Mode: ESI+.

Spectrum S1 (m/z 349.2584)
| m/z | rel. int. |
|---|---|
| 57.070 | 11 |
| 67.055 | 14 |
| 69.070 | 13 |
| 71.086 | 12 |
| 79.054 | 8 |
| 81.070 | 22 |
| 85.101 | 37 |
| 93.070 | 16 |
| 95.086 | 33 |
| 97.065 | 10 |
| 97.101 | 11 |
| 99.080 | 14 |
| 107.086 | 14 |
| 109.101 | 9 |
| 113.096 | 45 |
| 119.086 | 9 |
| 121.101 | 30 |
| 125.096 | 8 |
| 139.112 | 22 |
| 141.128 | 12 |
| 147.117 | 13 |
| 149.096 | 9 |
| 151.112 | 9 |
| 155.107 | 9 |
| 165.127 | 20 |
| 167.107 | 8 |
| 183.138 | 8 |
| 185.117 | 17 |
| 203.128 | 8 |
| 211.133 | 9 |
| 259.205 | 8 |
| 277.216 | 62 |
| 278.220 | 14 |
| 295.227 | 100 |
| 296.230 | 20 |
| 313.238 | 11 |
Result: Likely formula C18H36O6 ([M+H]+, ion C18H37O6+). Estimated probability 0.98. Observed at 217 s.
Ranked candidates for C18H36O6 [M+H]+: 9,10,12,13-Tetrahydroxyoctadecanoic acid, CCCCCC(O)C(O)CC(O)C(O)CCCCCCCC(=O)O (0.34); Tetrasclerol E, CCCC(O)C(O)CCC(O)C(O)CCCCCCCCC(=O)O (0.06); other (0.60)

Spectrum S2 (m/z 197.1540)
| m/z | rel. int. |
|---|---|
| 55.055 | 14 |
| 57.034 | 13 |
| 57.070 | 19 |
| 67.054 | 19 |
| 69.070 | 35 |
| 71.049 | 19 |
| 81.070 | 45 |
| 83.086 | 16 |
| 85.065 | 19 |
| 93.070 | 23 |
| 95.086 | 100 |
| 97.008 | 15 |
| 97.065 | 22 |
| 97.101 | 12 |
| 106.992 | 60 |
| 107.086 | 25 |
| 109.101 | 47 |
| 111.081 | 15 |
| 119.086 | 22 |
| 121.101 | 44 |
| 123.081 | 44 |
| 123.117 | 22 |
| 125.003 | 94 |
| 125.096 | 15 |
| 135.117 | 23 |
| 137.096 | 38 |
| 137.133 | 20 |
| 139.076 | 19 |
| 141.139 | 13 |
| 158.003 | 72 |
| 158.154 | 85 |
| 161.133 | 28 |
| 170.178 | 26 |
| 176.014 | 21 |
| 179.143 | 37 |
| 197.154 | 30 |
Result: Composition C12H21O2+; not identified further. Estimated probability 1.00. Observed at 219 s.

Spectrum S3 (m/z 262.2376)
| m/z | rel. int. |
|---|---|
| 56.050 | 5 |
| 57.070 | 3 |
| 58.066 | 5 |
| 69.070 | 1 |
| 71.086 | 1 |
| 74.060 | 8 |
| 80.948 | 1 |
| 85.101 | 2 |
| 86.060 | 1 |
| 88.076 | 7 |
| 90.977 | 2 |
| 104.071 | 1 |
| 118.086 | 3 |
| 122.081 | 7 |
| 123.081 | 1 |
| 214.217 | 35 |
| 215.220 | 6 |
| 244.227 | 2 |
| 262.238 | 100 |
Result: Composition C14H32NO3+; not identified further. Estimated probability 0.98. Observed at 219 s.

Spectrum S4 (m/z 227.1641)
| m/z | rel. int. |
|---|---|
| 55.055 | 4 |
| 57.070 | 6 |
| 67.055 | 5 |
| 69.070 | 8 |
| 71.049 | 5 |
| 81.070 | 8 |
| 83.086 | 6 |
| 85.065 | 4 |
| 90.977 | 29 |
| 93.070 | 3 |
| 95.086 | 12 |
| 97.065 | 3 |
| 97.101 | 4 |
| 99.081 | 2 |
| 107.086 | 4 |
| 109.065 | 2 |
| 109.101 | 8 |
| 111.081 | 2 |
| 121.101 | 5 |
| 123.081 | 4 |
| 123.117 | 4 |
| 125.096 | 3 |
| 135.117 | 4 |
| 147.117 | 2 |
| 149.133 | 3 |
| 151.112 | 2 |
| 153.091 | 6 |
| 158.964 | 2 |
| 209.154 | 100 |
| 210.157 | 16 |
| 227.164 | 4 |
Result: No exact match. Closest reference: 12-Hydroxy lauric acid, O=C(O)CCCCCCCCCCCO ([M+H-2H2O]+ 181.1587), shifted by +46.0055 (+CH2O2). 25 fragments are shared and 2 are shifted. Ion formula C13H23O3+. The formula is firmer than the structure. Observed at 220 s.

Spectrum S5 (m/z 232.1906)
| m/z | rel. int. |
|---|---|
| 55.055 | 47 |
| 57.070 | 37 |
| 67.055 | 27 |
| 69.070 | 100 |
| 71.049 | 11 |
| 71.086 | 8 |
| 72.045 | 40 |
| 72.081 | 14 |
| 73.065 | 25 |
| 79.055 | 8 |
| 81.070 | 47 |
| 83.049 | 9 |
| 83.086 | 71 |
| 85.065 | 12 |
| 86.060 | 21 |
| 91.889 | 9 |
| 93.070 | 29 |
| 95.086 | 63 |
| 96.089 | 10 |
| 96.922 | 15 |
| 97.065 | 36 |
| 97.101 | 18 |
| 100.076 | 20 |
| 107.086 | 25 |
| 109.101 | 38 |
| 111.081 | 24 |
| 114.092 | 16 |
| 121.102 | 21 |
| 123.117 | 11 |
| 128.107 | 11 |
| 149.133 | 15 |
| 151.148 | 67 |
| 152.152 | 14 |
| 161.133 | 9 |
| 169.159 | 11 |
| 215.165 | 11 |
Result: Composition C12H26NO3+; not identified further. Estimated probability 0.91. Observed at 224 s.

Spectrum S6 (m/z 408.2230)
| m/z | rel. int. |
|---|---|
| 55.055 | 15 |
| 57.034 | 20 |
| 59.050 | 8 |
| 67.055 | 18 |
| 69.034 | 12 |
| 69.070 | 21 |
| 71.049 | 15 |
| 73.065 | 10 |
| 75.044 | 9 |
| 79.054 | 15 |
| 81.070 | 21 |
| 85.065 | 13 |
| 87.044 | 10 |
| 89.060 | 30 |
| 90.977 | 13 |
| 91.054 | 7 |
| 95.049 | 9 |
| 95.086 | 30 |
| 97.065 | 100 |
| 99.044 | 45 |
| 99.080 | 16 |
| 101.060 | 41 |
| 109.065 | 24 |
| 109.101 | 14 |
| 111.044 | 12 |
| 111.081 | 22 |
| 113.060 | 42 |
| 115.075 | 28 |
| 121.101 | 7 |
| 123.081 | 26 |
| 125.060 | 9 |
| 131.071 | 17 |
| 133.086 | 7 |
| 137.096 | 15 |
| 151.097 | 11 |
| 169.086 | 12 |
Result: Likely formula C18H30O9 ([M+NH4]+, ion C18H34NO9+). Estimated probability 0.96. Observed at 224 s.

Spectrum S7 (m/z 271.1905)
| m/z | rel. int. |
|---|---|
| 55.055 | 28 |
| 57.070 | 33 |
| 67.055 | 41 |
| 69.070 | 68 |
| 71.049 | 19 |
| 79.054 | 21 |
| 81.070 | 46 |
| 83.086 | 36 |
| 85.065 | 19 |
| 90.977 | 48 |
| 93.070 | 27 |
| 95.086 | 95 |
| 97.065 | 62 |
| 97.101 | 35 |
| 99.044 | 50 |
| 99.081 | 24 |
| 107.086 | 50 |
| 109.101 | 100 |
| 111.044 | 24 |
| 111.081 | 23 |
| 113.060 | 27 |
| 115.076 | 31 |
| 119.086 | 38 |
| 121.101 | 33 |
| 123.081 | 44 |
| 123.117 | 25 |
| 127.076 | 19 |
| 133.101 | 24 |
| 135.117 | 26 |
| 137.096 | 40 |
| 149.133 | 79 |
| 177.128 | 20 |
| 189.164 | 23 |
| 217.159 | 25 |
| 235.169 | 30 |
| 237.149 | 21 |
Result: Likely formula C15H26O4 ([M+H]+, ion C15H27O4+). Estimated probability 0.85. Observed at 226 s.

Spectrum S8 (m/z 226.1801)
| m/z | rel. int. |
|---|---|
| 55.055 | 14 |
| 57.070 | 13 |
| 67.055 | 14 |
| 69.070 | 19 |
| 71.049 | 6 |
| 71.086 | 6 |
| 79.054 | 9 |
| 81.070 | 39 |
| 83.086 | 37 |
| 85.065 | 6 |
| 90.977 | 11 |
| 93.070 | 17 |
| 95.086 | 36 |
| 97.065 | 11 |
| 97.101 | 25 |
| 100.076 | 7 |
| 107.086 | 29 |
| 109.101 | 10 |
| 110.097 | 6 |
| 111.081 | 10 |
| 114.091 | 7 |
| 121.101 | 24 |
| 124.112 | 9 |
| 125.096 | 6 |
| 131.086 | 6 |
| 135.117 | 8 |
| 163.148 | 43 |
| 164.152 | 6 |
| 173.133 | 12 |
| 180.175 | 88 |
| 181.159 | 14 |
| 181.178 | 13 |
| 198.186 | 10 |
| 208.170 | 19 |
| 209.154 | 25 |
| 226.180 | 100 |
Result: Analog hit: FA 13:1;O2 | [M+H-H2O]+ | delta -0.9840 | +HN -O. (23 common, 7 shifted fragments) That gives C13H24NO2+. Most simply O replaced by NH (such as acid to amide), position undetermined. The scaffold is a hypothesis. Observed at 226 s.

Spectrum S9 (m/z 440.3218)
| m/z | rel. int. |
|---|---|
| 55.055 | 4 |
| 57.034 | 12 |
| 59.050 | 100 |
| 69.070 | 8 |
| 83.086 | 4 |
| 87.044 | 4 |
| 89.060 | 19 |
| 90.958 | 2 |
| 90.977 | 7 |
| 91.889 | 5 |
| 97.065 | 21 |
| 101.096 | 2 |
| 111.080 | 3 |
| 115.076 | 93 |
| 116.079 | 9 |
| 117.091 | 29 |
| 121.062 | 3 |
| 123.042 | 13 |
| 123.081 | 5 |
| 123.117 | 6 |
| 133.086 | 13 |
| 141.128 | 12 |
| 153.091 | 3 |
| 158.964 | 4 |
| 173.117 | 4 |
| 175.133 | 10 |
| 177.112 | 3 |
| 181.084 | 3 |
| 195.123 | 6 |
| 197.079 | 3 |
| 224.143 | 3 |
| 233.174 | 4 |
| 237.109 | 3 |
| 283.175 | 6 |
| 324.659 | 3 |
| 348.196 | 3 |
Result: Likely formula C21H42O8 ([M+NH4]+, ion C21H46NO8+). Estimated probability 0.95. Observed at 228 s.
Ranked candidates for C21H42O8 [M+NH4]+: CC(O)COC(C)COC(C)COC(C)COC(C)COC(C)COCC1CO1 (in silico) (0.10); CC(=O)COC(C)COC(C)COC(C)COC(C)COC(C)COC(C)CO (in silico) (0.03); other (0.87)

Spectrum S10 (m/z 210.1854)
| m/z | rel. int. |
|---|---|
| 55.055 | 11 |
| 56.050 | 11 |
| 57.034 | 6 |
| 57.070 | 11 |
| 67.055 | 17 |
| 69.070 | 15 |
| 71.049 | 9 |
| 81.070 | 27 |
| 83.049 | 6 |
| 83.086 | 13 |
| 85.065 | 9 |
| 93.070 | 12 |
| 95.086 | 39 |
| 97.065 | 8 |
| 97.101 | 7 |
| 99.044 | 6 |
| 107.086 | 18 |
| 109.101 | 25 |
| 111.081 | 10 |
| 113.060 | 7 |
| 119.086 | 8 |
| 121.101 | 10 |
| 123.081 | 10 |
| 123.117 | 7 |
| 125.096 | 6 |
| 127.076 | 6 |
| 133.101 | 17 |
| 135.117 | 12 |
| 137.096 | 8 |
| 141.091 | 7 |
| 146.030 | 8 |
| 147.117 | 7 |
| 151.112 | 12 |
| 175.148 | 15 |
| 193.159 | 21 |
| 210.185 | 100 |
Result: Composition C13H24NO+; not identified further. Estimated probability 0.98. Observed at 230 s.

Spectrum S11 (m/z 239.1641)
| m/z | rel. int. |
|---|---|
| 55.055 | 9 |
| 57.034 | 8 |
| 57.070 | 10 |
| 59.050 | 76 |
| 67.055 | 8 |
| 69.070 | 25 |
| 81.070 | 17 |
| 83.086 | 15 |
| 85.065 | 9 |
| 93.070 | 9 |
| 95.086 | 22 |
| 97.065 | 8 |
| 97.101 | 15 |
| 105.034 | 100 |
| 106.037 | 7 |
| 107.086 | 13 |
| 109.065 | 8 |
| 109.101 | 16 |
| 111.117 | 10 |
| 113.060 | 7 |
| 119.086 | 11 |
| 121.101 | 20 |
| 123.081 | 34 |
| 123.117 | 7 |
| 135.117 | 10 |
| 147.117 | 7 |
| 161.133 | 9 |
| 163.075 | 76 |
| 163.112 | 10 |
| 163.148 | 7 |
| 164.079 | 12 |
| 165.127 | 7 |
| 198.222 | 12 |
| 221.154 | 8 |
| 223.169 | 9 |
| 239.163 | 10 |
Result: Ion formula probably C14H23O3+. Estimated probability 0.59. Observed at 230 s.

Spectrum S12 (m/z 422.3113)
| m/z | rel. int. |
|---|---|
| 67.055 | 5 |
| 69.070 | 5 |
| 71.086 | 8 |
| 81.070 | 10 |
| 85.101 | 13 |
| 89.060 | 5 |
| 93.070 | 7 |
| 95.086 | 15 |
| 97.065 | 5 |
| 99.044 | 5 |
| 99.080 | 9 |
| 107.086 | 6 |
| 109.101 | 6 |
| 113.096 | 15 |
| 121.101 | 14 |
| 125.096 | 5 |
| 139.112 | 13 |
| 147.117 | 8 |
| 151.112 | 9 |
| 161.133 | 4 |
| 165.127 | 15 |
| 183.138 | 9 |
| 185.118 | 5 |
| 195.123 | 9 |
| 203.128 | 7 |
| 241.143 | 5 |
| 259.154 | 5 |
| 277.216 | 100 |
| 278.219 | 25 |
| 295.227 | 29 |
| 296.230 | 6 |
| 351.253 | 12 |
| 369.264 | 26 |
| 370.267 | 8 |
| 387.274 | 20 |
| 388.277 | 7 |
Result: Likely formula C21H40O7 ([M+NH4]+, ion C21H44NO7+). Estimated probability 0.97. Observed at 232 s.

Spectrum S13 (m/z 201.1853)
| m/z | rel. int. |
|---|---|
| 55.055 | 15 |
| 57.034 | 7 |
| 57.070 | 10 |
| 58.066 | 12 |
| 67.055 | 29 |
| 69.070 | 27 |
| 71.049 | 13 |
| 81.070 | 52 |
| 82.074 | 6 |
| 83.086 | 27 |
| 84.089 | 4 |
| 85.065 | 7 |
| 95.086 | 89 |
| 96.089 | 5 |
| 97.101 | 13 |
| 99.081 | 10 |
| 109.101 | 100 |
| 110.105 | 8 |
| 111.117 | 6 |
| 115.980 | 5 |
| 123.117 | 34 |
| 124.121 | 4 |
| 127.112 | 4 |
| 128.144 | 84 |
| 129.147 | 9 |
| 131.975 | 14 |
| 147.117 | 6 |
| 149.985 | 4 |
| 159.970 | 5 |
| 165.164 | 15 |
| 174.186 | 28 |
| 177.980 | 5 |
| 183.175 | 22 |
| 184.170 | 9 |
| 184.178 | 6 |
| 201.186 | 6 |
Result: Likely formula C12H24O2 ([M+H]+, ion C12H25O2+). Estimated probability 0.92. Observed at 235 s.

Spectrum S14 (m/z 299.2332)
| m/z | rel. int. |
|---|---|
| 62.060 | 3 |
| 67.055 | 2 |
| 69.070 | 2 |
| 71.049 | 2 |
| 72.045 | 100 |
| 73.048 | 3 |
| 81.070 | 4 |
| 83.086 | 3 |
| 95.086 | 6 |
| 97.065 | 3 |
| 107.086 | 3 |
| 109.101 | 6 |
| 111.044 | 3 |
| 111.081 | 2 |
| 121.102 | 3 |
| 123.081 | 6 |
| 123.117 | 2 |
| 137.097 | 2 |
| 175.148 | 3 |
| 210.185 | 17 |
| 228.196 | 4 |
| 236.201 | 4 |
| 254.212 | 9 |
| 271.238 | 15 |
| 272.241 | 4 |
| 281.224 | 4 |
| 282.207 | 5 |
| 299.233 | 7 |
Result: Ion formula probably C16H31N2O3+. Estimated probability 0.77. Observed at 235 s.

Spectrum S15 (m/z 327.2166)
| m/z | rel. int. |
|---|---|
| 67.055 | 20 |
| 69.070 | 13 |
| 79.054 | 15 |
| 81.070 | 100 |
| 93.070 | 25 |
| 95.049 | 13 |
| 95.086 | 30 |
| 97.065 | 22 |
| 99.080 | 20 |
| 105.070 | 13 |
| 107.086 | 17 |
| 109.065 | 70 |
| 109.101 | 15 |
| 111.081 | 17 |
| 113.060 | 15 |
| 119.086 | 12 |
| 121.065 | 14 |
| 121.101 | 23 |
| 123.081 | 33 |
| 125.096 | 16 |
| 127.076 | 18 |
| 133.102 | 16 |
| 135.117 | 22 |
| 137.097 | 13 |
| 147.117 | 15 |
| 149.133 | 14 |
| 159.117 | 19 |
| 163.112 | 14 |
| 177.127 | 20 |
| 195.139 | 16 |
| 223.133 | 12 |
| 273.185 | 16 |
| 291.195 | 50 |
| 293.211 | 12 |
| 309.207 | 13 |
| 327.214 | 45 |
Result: Composition C18H31O5+; not identified further. Estimated probability 0.99. Observed at 236 s.

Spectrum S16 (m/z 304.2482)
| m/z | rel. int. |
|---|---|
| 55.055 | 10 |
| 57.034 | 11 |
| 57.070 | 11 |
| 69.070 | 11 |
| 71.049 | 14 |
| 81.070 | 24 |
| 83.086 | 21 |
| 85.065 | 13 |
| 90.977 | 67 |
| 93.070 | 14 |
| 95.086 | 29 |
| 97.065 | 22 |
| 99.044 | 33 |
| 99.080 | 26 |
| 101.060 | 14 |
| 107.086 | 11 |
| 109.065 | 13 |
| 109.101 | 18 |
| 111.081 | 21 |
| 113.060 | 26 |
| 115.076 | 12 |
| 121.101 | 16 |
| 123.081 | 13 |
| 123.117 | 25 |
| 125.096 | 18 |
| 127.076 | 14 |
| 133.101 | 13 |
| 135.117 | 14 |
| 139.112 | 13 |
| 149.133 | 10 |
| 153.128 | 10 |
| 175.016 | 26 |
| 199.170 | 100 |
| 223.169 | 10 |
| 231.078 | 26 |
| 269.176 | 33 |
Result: Composition C16H34NO4+; not identified further. This ion alone may not settle the call. Estimated probability 0.97. Observed at 237 s.

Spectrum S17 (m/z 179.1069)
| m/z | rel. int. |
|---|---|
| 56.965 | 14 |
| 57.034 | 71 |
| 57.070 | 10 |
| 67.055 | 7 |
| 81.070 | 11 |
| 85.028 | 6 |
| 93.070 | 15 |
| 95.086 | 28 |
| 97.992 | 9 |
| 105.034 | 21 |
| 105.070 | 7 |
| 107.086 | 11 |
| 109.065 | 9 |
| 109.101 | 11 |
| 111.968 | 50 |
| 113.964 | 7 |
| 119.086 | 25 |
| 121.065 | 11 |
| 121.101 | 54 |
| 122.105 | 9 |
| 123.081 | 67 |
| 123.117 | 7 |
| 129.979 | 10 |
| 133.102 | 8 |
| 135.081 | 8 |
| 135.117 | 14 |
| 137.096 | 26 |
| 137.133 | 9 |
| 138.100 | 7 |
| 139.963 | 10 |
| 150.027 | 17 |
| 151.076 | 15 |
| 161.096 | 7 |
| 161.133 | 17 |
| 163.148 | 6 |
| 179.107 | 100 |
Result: Likely formula C11H14O2 ([M+H]+, ion C11H15O2+). Estimated probability 0.93. Observed at 238 s.

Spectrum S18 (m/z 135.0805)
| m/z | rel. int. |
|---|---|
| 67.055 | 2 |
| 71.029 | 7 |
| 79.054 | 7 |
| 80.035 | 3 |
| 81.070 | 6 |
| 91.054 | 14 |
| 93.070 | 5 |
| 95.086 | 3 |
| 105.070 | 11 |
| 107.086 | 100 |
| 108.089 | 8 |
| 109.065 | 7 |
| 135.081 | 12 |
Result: Likely formula C9H10O ([M+H]+, ion C9H11O+). Estimated probability 0.87. Observed at 241 s.
Ranked candidates for C9H10O [M+H]+: 3,4-Dimethylbenzaldehyde, Cc1ccc(C=O)cc1C (0.15); 2,4-Dimethylbenzaldehyde, Cc1ccc(C=O)c(C)c1 (0.07); 3,5-Dimethylbenzaldehyde, Cc1cc(C)cc(C=O)c1 (0.04); other (0.74)

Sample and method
MS platform: Q Exactive
Run type: blank
Title: Schizophrenia and aging study
